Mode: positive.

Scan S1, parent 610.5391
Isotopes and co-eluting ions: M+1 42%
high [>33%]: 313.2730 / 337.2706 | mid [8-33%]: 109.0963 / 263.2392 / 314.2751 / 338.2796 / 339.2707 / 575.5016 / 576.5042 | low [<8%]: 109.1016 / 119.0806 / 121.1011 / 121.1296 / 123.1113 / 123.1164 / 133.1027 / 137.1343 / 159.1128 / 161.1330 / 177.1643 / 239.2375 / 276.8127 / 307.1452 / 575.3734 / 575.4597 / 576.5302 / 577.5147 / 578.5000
Lipid: DG 16:0_18:2 (C37H68O5, [M+NH4]+). Eluted at 5.1 min. Energy setting: 20.

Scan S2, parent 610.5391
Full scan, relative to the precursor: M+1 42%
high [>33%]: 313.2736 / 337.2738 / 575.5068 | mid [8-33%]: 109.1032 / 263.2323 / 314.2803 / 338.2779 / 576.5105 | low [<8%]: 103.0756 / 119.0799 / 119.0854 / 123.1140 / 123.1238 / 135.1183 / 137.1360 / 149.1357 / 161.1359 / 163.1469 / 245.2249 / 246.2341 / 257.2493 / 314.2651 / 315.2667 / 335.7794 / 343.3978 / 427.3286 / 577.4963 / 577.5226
Assigned ions: 337.2738 C21H37O3+, 313.2736 C19H37O3+. Lipid: DG 16:0_18:2 (C37H68O5, [M+NH4]+). Eluted at 5.1 min. Energy setting: 20.

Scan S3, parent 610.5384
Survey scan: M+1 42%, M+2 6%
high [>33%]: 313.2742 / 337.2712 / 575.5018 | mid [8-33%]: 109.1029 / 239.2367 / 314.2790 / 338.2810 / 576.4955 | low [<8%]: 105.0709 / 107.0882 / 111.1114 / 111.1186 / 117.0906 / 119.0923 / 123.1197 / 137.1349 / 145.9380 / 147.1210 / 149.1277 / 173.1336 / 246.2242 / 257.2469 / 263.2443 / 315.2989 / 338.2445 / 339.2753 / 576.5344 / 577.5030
Assigned ions: 576.4955 C36H66NO4+, 575.5018 C37H67O4+, 313.2742 C19H37O3+, 239.2367 C16H31O+. [M+NH4]+ of DG 16:0_18:2, C37H68O5 (rule-based lipid annotation). Eluted at 5.1 min. Energy setting: 20.

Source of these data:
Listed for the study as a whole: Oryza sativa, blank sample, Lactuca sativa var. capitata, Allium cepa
Mass spectrometer: Waters Xevo G2 Q-Tof
Run details: organism: Lindera praecox; tissue: leaf, stem
Title: Food lipidomics for 155 agricultural plant products
Accession: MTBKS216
